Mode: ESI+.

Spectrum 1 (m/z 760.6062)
strong (>30%): 502.4082 673.5377 674.5370 [C41H72NO6+ (C5H10O lost)]
medium (5-30%): 72.0798 [C4H10N+] 83.0852 [C6H11+] 96.0893 97.1010 [C7H13+] 135.1151 136.1194 144.1031 184.0729 236.1491 [C10H22NO5+] 238.1543 242.1620 363.3236 378.3250 391.2799 393.2935 417.2943 418.2991 480.3593 484.3978 498.3793 [C28H52NO6+] 499.3803 500.3924 675.5364 [C45H71O4+ (CH11NO3 lost)] 686.5675 688.5779 702.5298 [C42H72NO7+ (C4H10 lost)] 760.6031 [C46H82NO7+ (precursor)]
weak (<5%): 89.0595 142.1240 171.1033 212.0756 [C6H14NO7+] 319.2580 687.5668
-> Lipid: DGTS 36:4 (C46H81NO7, [M+H]+). Sum composition; the individual chains are not resolved. RT = 1488 s

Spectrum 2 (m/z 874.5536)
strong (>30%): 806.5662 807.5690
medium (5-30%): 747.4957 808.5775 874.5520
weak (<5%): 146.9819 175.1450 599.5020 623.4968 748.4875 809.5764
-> Unknown. RT = 1506 s

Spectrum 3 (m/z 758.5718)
strong (>30%): 184.0726 [C5H15NO4P+] 673.5394 674.5379
medium (5-30%): 86.0970 [C5H12N+] 113.0590 [C6H9O2+] 143.1252 164.1037 185.0764 671.5200 686.5660
weak (<5%): 60.0795 107.0501 [C7H7O+] 186.0737 221.0820 223.0590 236.1494 264.2381 281.2658 295.0992 341.0107 369.2949 392.2775 395.3145 415.3026 430.0830 438.3909 479.3606 672.5201 675.5444 678.5309 687.5690 688.5721
-> Level 3: PC 34:2 | C42H80NO8P | [M+H]+. Only the total of carbons and double bonds is known. RT = 1497 s

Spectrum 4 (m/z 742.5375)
strong (>30%): 601.5172 [C39H69O4+] 602.5250 [C39H70O4+•]
medium (5-30%): 184.0736 [C5H15NO4P+] 575.5048 [C37H67O4+] 603.5263 604.5292 [C38H70NO4+] 742.5323 [C41H77NO8P+ (precursor)]
weak (<5%): 127.1104 170.0644 263.2361 [C18H31O+] 462.2945 576.4991 577.5161
-> The ion is C41H77NO8P+. Class: Glycerophospholipids. RT = 1520 s

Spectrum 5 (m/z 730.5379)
strong (>30%): 589.5186 [C38H69O4+] 590.5222
medium (5-30%): 67.0531 69.0700 [C5H9+] 591.5233 592.5237
weak (<5%): 95.0871 114.1021 135.1161 [C10H15+] 156.0419 320.2572 462.2949 466.2917 589.4191 589.8736 730.5294 [C40H77NO8P+ (precursor)]
-> [M+H]+ of PE 35:2, C40H76NO8P (rule-based lipid annotation). Sum composition; the individual chains are not resolved. RT = 1520 s

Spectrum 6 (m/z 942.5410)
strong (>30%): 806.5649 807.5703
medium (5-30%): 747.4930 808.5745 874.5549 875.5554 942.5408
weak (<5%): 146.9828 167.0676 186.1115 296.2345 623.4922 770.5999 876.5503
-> No confident match or formula. RT = 1517 s

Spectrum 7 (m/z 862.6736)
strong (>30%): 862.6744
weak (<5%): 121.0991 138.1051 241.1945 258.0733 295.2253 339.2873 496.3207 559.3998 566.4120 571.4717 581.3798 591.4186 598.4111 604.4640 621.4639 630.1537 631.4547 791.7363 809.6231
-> Unknown. RT = 1492 s

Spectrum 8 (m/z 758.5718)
strong (>30%): 184.0729 [C5H15NO4P+] 758.5757 [C42H81NO8P+ (precursor)]
medium (5-30%): 143.1188 166.1320 323.2914 433.3766 505.0833 671.5127 673.5410
weak (<5%): 148.0703 151.1448 278.1872 281.0486 283.0536 303.1994 342.0184 368.3240 381.2208 431.0853 431.3165 463.3401 [C28H47O5+] 499.3817 503.1086 505.3493 599.4746
-> Lipid: PC 34:2 (C42H80NO8P, [M+H]+). RT = 1497 s

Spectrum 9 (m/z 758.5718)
strong (>30%): 86.0962 [C5H12N+] 184.0730 [C5H15NO4P+]
medium (5-30%): 60.0808 [C3H10N+] 124.9995 [C2H6O4P+]
weak (<5%): 57.0340 71.0711 83.0482 98.9841 113.0581 147.0645 185.0754
-> phosphatidylcholine; PC 34:2; C42H80NO8P; [M+H]+. Sum composition; the individual chains are not resolved. RT = 1512 s

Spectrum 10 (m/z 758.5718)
strong (>30%): 184.0729 [C5H15NO4P+]
medium (5-30%): 60.0809 [C3H10N+] 73.0465 86.0964 [C5H12N+] 124.9998 [C2H6O4P+]
weak (<5%): 57.0335 [C3H5O+] 85.0279 87.0995 98.9839 113.0592 185.0758 221.0847 673.5366 686.5651
-> [M+H]+ of PC 34:2, C42H80NO8P (rule-based lipid annotation). Sum composition; the individual chains are not resolved. RT = 1508 s

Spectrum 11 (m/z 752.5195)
strong (>30%): 164.0080 [C2H8NNaO4P+] 601.5170 752.5204 [C40H76NNaO8P+ (precursor)]
medium (5-30%): 59.0488 [C3H7O+] 71.0841 83.0848 [C6H11+] 120.9649 488.3862 [C27H55NO4P+] 571.3867 611.5013 709.4785 [C38H71NaO8P+ (C2H5N lost)] 710.4865 711.4822
weak (<5%): 293.2206 589.5133 599.5085 612.5062 727.4482
-> Best ion formula, uncertain: C40H76NNaO8P+. RT = 1519 s

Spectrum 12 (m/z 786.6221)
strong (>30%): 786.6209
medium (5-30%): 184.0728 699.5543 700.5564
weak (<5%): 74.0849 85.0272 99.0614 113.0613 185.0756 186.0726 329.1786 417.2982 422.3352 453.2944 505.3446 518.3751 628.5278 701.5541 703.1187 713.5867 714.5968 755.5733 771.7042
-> No annotation. RT = 1487 s

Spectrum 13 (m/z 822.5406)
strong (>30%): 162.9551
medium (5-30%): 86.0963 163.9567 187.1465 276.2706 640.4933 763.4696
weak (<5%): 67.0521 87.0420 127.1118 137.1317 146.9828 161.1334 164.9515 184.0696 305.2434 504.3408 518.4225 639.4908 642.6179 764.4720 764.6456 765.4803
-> Unknown. RT = 1513 s

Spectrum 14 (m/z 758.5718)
strong (>30%): 184.0730 [C5H15NO4P+]
medium (5-30%): 60.0809 [C3H10N+] 86.0961 [C5H12N+] 185.0759 673.5349 674.5411
weak (<5%): 71.0859 73.0456 147.0647 281.0497 675.5422 686.5664
-> Fragments are those of a phosphatidylcholine. Mass fits PC 34:2, C42H80NO8P, as [M+H]+. RT = 1508 s

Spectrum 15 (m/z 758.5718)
strong (>30%): 184.0730 [C5H15NO4P+] 758.5675 [C42H81NO8P+ (precursor)]
medium (5-30%): 185.0760
weak (<5%): 281.0468 283.0471 501.7382 720.0021
-> Fragments are those of a phosphatidylcholine. Mass fits PC 34:2, C42H80NO8P, as [M+H]+. RT = 1510 s

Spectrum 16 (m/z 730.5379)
strong (>30%): 589.5191 [C38H69O4+] 590.5212
medium (5-30%): 101.0951 [C6H13O+] 576.5062 591.5254 730.5270
weak (<5%): 69.0688 83.0479 319.2586 325.2712 592.5247 601.5278
-> [M+H]+ of PE 35:2, C40H76NO8P (rule-based lipid annotation). Sum composition; the individual chains are not resolved. RT = 1519 s

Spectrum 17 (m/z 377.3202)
strong (>30%): 69.0699 [C5H9+] 107.0845 157.1002 [C12H13+]
medium (5-30%): 55.0543 [C4H7+] 57.0703 [C4H9+] 67.0525 70.0726 83.0833 93.0685 95.0846 [C7H11+] 97.1017 [C7H13+] 121.1011 [C9H13+] 142.0780 149.1319 [C11H17+] 155.0839 158.1042 159.1159 [C12H15+] 183.1170 [C14H15+] 237.1627
weak (<5%): 58.0730 79.0535 [C6H7+] 81.0691 [C6H9+] 109.0996 122.1035 129.0695 [C10H9+] 133.0993 144.0924 166.0779 168.0917 170.0728 171.1161 [C13H15+] 177.1640 195.1156 196.1169 207.1098 225.1668
-> The ion is C28H41+. RT = 1489 s

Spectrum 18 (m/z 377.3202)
strong (>30%): 69.0701 [C5H9+] 157.1012 [C12H13+] 159.1162 [C12H15+] 377.3200 [C28H41+ (precursor)]
medium (5-30%): 57.0707 [C4H9+] 83.0862 [C6H11+] 112.1184 125.1326 [C9H17+] 135.1151 160.1189 171.1155 173.1324 [C13H17+] 185.1303 225.1653 251.1801 [C19H23+] 253.1926
weak (<5%): 55.0536 [C4H7+] 70.0750 93.0679 95.0850 [C7H11+] 97.1003 [C7H13+] 98.1031 122.1136 143.0831 149.1309 158.1014 183.1159 [C14H15+] 197.1315 [C15H17+] 198.1320 223.1464 226.1671 239.1797 [C18H23+] 252.1847 254.1966 255.2287 279.2106 [C21H27+ (C7H14 lost)]
-> The ion is C28H41+. RT = 1489 s.
Ranked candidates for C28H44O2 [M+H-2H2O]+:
- CC1=C(C=CC2=CCCC3(C)C2CCC3C(C)C=CC(C)C(C)C)CC(O)CC1O (0.06)
- CC(C)C(C)C=CC(C)C1CCC2C3=C(CCC21C)C1(C)CCC(O)CC1(O)C=C3 (in silico) (0.05)
- other (0.89)

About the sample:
Species: Tolypocladium inflatum
Mass spectrometer: 6545 Q-TOF LC/MS
Preparation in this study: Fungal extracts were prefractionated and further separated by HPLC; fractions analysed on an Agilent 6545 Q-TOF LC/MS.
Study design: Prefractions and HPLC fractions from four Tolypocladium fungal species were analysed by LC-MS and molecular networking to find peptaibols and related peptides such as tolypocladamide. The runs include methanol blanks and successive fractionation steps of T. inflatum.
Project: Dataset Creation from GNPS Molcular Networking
